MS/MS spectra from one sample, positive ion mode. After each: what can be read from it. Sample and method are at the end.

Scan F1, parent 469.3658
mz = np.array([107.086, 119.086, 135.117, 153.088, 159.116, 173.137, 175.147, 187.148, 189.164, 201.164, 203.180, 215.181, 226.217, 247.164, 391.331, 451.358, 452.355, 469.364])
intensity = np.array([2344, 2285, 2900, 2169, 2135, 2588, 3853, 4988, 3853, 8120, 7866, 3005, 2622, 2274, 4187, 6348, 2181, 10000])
ann = ["C8H11+", "C9H11+", "C10H15+", "", "C12H15+", "", "C13H19+", "C14H19+", "C14H21+", "C15H21+", "C15H23+", "C16H23+", "", "", "", "C31H47O2+ loss of H2O", "", "precursor"]
-> The ion is C31H49O3+. Retention 8.3 min.
Candidates for C31H48O3 [M+H]+, with the chance of each: 10% methyl betulonate, C=C(C)C1CCC2(C(=O)OC)CCC3(C)C(CCC4C5(C)CCC(=O)C(C)(C)C5CCC43C)C12; 4% COC(=O)C12CCC(C)(C)CC1C1=CCC3C4(C)CC=CC(C)(C)C4CCC3(C)C1(C)CC2O; 86% something else

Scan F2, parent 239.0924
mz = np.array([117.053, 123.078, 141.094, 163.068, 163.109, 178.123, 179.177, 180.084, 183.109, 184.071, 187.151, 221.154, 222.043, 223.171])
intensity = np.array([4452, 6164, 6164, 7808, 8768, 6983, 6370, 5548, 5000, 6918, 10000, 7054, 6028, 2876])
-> No confident match or formula. Retention 1.1 min.

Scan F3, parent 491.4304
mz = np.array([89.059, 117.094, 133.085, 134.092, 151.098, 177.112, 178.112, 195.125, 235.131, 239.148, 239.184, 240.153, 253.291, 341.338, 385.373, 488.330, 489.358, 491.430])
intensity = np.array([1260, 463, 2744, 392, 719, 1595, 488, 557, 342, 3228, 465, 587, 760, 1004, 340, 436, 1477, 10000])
ann = ["", "", "", "", "", "", "", "", "", "C10H23O6+", "", "", "", "", "", "", "", "precursor"]
-> Ion C28H59O6+, likely [M+H]+ of C28H58O6; structure open. Likely class: Organooxygen compounds. Retention 8.9 min.
Candidates for C28H58O6 [M+H]+, with the chance of each: 46% 2-[2-[2-[2-(2-octadecoxyethoxy)ethoxy]ethoxy]ethoxy]ethanol, CCCCCCCCCCCCCCCCCCOCCOCCOCCOCCOCCO; 54% something else

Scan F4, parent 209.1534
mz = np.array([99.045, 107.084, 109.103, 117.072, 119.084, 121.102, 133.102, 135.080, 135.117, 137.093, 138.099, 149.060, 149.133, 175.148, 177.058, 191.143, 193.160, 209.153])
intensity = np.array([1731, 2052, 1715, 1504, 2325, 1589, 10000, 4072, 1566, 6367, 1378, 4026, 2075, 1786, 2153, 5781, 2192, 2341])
ann = ["C5H7O2+ loss of C8H14", "C8H11+ loss of C5H10O2", "", "", "C9H11+ loss of C4H10O2", "C9H13+ loss of C4H8O2", "C10H13+ loss of C3H8O2", "C9H11O+ loss of C4H10O", "C10H15+ loss of C3H6O2", "", "", "", "C11H17+ loss of C2H4O2", "", "", "C13H19O+ loss of H2O", "", "precursor"]
-> The ion is C13H21O2+. Retention 3.7 min.

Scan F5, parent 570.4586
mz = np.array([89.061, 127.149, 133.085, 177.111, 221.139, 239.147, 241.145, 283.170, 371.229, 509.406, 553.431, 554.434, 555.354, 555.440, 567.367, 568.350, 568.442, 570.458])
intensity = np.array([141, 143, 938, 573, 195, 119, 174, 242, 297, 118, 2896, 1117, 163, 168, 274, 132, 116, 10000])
ann = ["C4H9O2+", "C9H19+", "C6H13O3+", "C8H17O4+", "C10H21O5+", "C10H23O6+", "C13H21O4+", "", "C16H35O9+ loss of C13H29N", "C27H57O8+ loss of C2H7NO", "C29H61O9+ loss of NH3", "", "", "", "", "", "", "precursor"]
-> Ion C29H64NO9+, likely [M+NH4]+ of C29H60O9; structure open. Likely class: Organooxygen compounds. Retention 6.8 min.
Candidates for C29H60O9 [M+NH4]+, with the chance of each: 33% CCCCCCCCCCCCCOCCOCCOCCOCCOCCOCCOCCOCCO; 7% CC(C)CCCCCCCCCCOCCOCCOCCOCCOCCOCCOCCOCCO; 60% something else

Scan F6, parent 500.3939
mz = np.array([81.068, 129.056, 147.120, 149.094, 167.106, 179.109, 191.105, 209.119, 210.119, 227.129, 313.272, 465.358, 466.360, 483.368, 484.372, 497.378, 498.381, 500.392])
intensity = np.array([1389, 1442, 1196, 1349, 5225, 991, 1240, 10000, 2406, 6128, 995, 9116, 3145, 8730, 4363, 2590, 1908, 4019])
ann = ["", "", "", "", "C10H15O2+", "", "C12H15O2+", "C12H17O3+", "", "C12H19O4+", "C19H37O3+ loss of C9H17NO3", "C28H49O5+ loss of H2O + NH3", "", "C28H51O6+ loss of NH3", "", "", "", "precursor"]
-> Ion C28H54NO6+, likely [M+NH4]+ of C28H50O6; structure open. Retention 8.4 min.

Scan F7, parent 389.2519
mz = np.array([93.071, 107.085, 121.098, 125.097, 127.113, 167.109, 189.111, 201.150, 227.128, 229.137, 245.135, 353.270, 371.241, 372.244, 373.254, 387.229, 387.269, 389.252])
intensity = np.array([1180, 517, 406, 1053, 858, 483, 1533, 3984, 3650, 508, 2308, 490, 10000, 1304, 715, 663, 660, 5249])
ann = ["C7H9+", "C8H11+", "", "C8H13O+", "", "", "C9H17O4+", "", "C12H19O4+ loss of C8H18O3", "", "", "", "C20H35O6+ loss of H2O", "", "", "", "", "precursor"]
-> The ion is C20H37O7+. This ion alone may not settle the call. Retention 5.7 min.

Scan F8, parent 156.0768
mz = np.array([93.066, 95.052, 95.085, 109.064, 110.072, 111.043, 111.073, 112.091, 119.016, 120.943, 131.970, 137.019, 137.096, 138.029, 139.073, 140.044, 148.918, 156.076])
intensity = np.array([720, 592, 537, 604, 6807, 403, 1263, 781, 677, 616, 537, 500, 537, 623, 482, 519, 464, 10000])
ann = ["", "", "", "", "C5H8N3+ loss of CH2O2", "", "", "", "", "", "", "", "", "", "", "C5H6N3O2+ loss of CH4", "", "precursor"]
-> Ion C6H10N3O2+, likely [M+H]+ of C6H9N3O2; structure open. Likely class: Carboxylic acids and derivatives. Retention 0.8 min.
Candidates for C6H9N3O2 [M+H]+, with the chance of each: 15% histidine, NC(Cc1c[nH]cn1)C(=O)O; 85% something else

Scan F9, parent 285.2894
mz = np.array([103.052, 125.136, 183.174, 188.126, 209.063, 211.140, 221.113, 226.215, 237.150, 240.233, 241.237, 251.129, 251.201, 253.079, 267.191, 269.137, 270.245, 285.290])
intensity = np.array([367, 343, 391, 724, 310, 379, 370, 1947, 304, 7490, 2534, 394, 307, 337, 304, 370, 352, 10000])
ann = ["", "", "C12H23O+ loss of C5H14N2", "", "", "", "", "C14H28NO+ loss of C3H9N", "", "C15H30NO+ loss of C2H7N", "", "", "", "", "", "", "", "precursor"]
-> Ion C17H37N2O+, likely [M+H]+ of C17H36N2O; structure open. Retention 4.8 min.

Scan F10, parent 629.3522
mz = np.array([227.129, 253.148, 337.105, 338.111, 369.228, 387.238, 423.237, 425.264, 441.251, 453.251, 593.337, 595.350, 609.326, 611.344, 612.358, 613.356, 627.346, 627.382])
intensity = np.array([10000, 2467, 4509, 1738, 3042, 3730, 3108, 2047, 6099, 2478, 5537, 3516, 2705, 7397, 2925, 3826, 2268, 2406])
ann = ["C15H17NO+•", "", "C21H15F2O2+", "", "", "", "", "", "C29H33N2O2+ loss of C10H14F2O", "C30H33N2O2+ loss of C9H14F2O", "C39H43F2N2O+ loss of 2 H2O", "", "", "C39H45F2N2O2+ loss of H2O", "", "", "", ""]
-> Formula only (level 4): C39H46F2N2O3, [M+H]+. Retention 5.8 min.

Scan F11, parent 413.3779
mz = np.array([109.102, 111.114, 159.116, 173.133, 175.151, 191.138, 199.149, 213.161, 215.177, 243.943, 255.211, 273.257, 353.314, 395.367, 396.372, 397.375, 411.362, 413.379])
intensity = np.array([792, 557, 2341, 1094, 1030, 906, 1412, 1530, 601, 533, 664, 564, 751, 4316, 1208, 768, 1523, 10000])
ann = ["C8H13+", "", "C12H15+", "C13H17+", "", "", "C15H19+", "", "", "", "C19H27+ loss of C10H22O", "C20H33+ loss of C9H16O", "", "C29H47+ loss of H2O", "", "", "", "precursor"]
-> The ion is C29H49O+. Likely class: Steroids and steroid derivatives. Retention 8.8 min.
Candidates, with the chance of each: 11% 24-Methylenelophenol, C=C(CCC(C)C1CCC2C3=CCC4C(C)C(O)CCC4(C)C3CCC21C)C(C)C as [M+H]+; 11% Ikshusterol, CCC(CCC(C)C1CCC2C3C(O)C=C4CC(O)CCC4(C)C3CCC12C)C(C)C as [M+H-H2O]+; 3% CCC(CCC(C)C1CCC2C3C=CC4(O)CC=CCC4(C)C3CCC12C)C(C)C as [M+H]+; 75% something else

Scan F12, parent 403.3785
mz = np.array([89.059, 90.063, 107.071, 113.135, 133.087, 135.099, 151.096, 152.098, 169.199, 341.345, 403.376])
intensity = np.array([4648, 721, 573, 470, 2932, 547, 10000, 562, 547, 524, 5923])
ann = ["", "", "C4H11O3+", "", "", "", "C6H15O4+", "", "", "", "precursor"]
-> Ion C24H51O4+, likely [M+H]+ of C24H50O4; structure open. Likely class: Organooxygen compounds. Retention 8.9 min.
Candidates for C24H50O4 [M+H]+, with the chance of each: 53% 2-[2-(2-octadecoxyethoxy)ethoxy]ethanol, CCCCCCCCCCCCCCCCCCOCCOCCOCCO; 47% something else

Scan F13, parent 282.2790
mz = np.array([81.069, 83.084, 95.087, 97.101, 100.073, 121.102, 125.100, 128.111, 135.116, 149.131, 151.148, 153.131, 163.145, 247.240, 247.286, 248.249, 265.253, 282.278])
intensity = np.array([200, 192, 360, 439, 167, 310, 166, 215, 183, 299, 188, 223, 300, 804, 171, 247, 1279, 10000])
ann = ["C6H9+", "C6H11+ loss of C12H25NO", "C7H11+ loss of C11H25NO", "C7H13+ loss of C11H23NO", "", "C9H13+ loss of C9H23NO", "", "", "C10H15+ loss of C8H21NO", "", "C11H19+ loss of C7H17NO", "", "", "C18H31+ loss of H2O + NH3", "", "", "C18H33O+ loss of NH3", "precursor"]
-> The ion is C18H36NO+. Retention 7.5 min.

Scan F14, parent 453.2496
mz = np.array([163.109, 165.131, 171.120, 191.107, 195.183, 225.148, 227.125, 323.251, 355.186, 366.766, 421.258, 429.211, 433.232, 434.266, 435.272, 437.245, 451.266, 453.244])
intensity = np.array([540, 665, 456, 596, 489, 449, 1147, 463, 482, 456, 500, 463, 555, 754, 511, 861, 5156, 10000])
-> No confident match or formula. Retention 5.0 min.

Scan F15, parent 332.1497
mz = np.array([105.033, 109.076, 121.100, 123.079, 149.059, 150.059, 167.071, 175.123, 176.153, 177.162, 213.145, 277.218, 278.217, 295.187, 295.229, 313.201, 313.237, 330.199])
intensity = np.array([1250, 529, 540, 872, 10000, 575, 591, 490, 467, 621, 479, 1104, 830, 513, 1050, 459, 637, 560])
ann = ["C7H5O+", "", "C9H13+", "C8H11O+", "C9H9O2+ loss of C9H13NO3", "", "C9H11O3+ loss of C9H11NO2", "", "", "", "", "", "", "", "", "", "", ""]
-> The ion is C18H22NO5+. Retention 4.9 min.

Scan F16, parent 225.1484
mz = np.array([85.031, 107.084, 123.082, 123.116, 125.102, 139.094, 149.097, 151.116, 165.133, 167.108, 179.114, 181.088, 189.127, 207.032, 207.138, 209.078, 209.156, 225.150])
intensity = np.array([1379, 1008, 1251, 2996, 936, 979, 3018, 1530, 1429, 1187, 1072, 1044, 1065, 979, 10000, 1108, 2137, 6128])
ann = ["", "C8H11+ loss of C5H10O3", "C8H11O+ loss of C5H10O2", "C9H15+ loss of C4H6O3", "", "", "C10H13O+ loss of C3H8O2", "", "", "C10H15O2+ loss of C3H6O", "", "", "C13H17O+ loss of 2 H2O", "", "C13H19O2+ loss of H2O", "", "", "precursor"]
-> The ion is C13H21O3+. Retention 2.4 min.

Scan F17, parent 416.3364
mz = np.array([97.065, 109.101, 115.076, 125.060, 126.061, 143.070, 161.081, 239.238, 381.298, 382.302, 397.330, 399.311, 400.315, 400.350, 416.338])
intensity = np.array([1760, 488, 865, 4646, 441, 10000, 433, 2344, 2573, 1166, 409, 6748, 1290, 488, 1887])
ann = ["C6H9O+", "C8H13+", "C6H11O2+", "C7H9O2+", "", "C7H11O3+", "C7H13O4+", "C16H31O+ loss of C7H15NO4", "C23H41O4+ loss of H2O + NH3", "", "", "C23H43O5+ loss of NH3", "", "", "precursor"]
-> The ion is C23H46NO5+. Retention 8.0 min.

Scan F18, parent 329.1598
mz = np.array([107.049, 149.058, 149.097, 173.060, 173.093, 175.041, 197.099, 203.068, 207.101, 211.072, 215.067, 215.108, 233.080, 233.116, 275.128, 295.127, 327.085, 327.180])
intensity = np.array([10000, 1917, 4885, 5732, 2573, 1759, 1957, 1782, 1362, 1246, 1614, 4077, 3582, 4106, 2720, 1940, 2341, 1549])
ann = ["C7H7O+", "C9H9O2+ loss of C7H16O5", "C10H13O+ loss of C6H12O6", "C11H9O2+ loss of C5H16O5", "", "", "", "", "C12H15O3+ loss of C4H10O4", "", "", "C14H15O2+ loss of C2H10O5", "C13H13O4+ loss of C3H12O3", "C14H17O3+ loss of C2H8O4", "C16H19O4+ loss of 3 H2O", "", "", ""]
-> Ion C16H25O7+, likely [M+H]+ of C16H24O7; structure open. Retention 2.6 min.
Candidates for C16H24O7 [M+H]+, with the chance of each: 38% Rhododendrin, CC(CCc1ccc(O)cc1)OC1OC(CO)C(O)C(O)C1O; 5% CC(O)CCc1ccc(OC2OC(CO)C(O)C(O)C2O)cc1; 57% something else

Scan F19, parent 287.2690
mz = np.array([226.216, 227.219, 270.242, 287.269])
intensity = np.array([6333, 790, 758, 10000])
ann = ["C14H28NO+ loss of C2H7NO", "", "C16H32NO2+ loss of NH3", "precursor"]
-> Ion C16H35N2O2+, likely [M+H]+ of C16H34N2O2; structure open. Retention 4.7 min.
Candidates for C16H34N2O2 [M+H]+, with the chance of each: 47% N-[2-(2-hydroxyethylamino)ethyl]dodecanamide, CCCCCCCCCCCC(=O)NCCNCCO; 5% N-(2-aminoethyl)-N-(2-hydroxyethyl)dodecanamide, CCCCCCCCCCCC(=O)N(CCN)CCO; 48% something else

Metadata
Species named by the depositors: Homo sapiens
Acquired on: maXis
Preparation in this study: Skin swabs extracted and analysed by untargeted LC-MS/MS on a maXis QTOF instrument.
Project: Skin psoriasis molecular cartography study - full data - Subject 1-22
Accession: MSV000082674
